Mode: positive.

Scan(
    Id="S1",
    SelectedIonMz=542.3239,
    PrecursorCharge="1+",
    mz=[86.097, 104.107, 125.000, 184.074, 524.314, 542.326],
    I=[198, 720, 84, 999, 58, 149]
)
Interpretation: [M+H]+ of LPC 20:5, C28H48NO7P (rule-based lipid annotation). It comes off at 586 s.
Fragment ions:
  542.326 C28H49NO7P+ precursor
  524.314 C28H47NO6P+ (H2O lost)
  184.074 C5H15NO4P+
  125.000 C2H6O4P+
  104.107 C5H14NO+
  86.097 C5H12N+

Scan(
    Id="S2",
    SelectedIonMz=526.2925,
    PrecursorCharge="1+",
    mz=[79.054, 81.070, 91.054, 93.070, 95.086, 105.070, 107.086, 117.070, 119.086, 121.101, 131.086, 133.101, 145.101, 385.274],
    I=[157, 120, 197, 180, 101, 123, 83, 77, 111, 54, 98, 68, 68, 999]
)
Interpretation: [M+H]+ of LPE 22:6, C27H44NO7P (rule-based lipid annotation). It comes off at 594 s.
Fragment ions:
  385.274 C25H37O3+
  133.101 C10H13+
  131.086 C10H11+
  121.101 C9H13+
  119.086 C9H11+
  117.070 C9H9+
  107.086 C8H11+
  105.070 C8H9+
  95.086 C7H11+
  93.070 C7H9+
  91.054 C7H7+
  81.070 C6H9+
  79.054 C6H7+

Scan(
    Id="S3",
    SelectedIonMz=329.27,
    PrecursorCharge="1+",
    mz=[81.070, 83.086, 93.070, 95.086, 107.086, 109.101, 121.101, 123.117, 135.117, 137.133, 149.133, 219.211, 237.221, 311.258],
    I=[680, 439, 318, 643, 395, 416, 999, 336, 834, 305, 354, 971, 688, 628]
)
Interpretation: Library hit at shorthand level: MG 16:1 | C19H36O4 | [M+H]+. It comes off at 607 s.
Fragment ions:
  311.258 C19H35O3+ (H2O lost)
  237.221 C16H29O+ (C3H8O3 lost)
  219.211 C16H27+
  149.133 C11H17+
  137.133 C10H17+
  135.117 C10H15+
  123.117 C9H15+
  121.101 C9H13+
  109.101 C8H13+
  107.086 C8H11+
  95.086 C7H11+
  93.070 C7H9+
  83.086 C6H11+
  81.070 C6H9+

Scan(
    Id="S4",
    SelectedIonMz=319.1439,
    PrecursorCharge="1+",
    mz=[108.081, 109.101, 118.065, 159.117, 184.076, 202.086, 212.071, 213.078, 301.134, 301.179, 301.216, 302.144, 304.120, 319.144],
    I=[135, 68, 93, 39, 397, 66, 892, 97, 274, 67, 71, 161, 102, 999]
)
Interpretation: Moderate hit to DTPD-Q, O=C1C=C(Nc2ccccc2C)C(=O)C=C1Nc1ccccc1C; C20H18N2O2 as [M+H]+. The formula is firmer than the structure. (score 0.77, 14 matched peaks). It comes off at 610 s.
Fragment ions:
  319.144 C20H19N2O2+ precursor
  301.134 C20H17N2O+ (H2O lost)
  213.078 C13H11NO2+•
  212.071 C13H10NO2+
  202.086 C12H12NO2+
  184.076 C12H10NO+
  118.065 C8H8N+
  108.081 C7H10N+

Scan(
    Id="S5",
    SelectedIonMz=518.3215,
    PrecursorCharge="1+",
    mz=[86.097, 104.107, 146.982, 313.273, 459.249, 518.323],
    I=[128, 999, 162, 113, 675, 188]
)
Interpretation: C24H50NO7P, seen as [M+Na]+: LPC 16:0. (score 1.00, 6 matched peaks). It comes off at 612 s.
Fragment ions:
  518.323 C24H50NNaO7P+ precursor
  459.249 C21H41NaO7P+ (C3H9N lost)
  313.273 C19H37O3+
  146.982 C2H5NaO4P+
  104.107 C5H14NO+
  86.097 C5H12N+

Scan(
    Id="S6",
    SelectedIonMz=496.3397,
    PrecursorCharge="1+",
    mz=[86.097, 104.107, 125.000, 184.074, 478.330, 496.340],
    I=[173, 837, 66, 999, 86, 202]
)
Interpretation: Fragments are those of a lysophosphatidylcholine. Mass fits LPC 16:0, C24H50NO7P, as [M+H]+. Branching and the place of the chain on the backbone are not determined. It comes off at 613 s.
Fragment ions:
  496.340 C24H51NO7P+ precursor
  478.330 C24H49NO6P+ (H2O lost)
  184.074 C5H15NO4P+
  125.000 C2H6O4P+
  104.107 C5H14NO+
  86.097 C5H12N+

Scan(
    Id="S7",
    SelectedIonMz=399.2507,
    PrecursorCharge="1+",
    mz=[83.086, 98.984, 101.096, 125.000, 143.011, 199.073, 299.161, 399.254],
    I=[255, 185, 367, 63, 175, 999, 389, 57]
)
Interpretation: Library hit: Tri(butoxyethyl)phosphate; C18H39O7P; [M+H]+; C(CCC)OCCOP(=O)(OCCOCCCC)OCCOCCCC. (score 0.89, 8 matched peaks). It comes off at 624 s.
Fragment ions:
  399.254 C18H40O7P+ precursor
  299.161 C12H28O6P+ from *OP(=O)(OCCOCCCC)OCCOCCCC
  199.073 C6H16O5P+
  143.011 C2H8O5P+
  125.000 C2H6O4P+
  101.096 C6H13O+ from *CCOCCCC
  98.984 H4O4P+
  83.086 C6H11+

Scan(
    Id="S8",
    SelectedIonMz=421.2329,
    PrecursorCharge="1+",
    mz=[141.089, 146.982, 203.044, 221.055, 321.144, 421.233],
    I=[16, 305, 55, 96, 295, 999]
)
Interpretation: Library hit: Tri(butoxyethyl)phosphate; C18H39O7P; [M+Na]+; CCCCOCCOP(=O)(OCCOCCCC)OCCOCCCC. A positional isomer or stereoisomer could give the same spectrum. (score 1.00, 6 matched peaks). It comes off at 625 s.
Fragment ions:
  421.233 C18H39NaO7P+ precursor
  321.144 C12H27NaO6P+
  221.055 C6H15NaO5P+
  203.044 C6H13NaO4P+
  146.982 C2H5NaO4P+
  141.089 C6H14NaO2+

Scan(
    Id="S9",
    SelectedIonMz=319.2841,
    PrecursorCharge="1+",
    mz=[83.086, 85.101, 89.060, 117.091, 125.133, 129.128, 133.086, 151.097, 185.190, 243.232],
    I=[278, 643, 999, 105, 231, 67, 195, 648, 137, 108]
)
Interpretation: Tentative: Triethylene Glycol Monododecyl Ether (C18H38O4, [M+H]+), CCCCCCCCCCCCOCCOCCOCCO, or a close isomer. Chain isomers are possible. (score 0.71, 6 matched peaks). It comes off at 641 s.
Fragment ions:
  151.097 C6H15O4+
  85.101 C6H13+

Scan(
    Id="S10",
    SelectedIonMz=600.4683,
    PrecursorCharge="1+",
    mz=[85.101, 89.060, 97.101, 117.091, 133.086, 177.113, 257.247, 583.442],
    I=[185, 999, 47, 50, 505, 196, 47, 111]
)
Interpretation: [M+NH4]+ of C30H62O10. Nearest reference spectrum Polidocanol, CCCCCCCCCCCCOCCOCCOCCOCCOCCOCCOCCOCCOCCO; the fit is partial, so an isomer is as likely. Chain, branch and double-bond positions are not determined. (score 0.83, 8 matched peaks). It comes off at 650 s.
Fragment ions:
  583.442 C30H63O10+ (NH3 lost)
  257.247 C16H33O2+
  177.113 C8H17O4+
  133.086 C6H13O3+
  117.091 C6H13O2+
  89.060 C4H9O2+
  85.101 C6H13+

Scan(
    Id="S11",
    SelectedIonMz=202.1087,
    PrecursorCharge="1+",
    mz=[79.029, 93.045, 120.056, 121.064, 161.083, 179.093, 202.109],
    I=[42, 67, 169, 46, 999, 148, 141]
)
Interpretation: Level 2: Zeatin | C10H13N5O | [M+H-H2O]+ | CC(=CCNc1ncnc2[nH]cnc12)CO. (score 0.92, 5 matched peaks). It comes off at 736 s.
Fragment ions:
  202.109 C10H12N5+ precursor
  161.083 C8H9N4+ (C2H3N lost)
  120.056 C6H6N3+ (C4H6N2 lost)
  93.045 C5H5N2+
  79.029 C4H3N2+

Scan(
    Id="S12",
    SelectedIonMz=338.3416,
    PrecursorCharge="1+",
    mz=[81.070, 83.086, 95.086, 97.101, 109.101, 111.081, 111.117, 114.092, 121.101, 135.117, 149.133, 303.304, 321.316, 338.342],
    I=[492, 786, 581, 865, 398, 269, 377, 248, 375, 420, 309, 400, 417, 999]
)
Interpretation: Lipid FA 22:1 amide (C22H43NO, [M+H]+), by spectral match. The chain is known only by its carbons and double bonds. It comes off at 745 s.
Fragment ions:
  338.342 C22H44NO+ precursor
  321.316 C22H41O+ (NH3 lost)
  303.304 C22H39+ (H2O + NH3 lost)
  149.133 C11H17+
  135.117 C10H15+
  121.101 C9H13+
  114.092 C6H12NO+
  111.117 C8H15+
  111.081 C7H11O+
  109.101 C8H13+
  97.101 C7H13+
  95.086 C7H11+
  83.086 C6H11+
  81.070 C6H9+

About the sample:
Source given for the study: environmental samples
MS platform: Q Exactive
Sample: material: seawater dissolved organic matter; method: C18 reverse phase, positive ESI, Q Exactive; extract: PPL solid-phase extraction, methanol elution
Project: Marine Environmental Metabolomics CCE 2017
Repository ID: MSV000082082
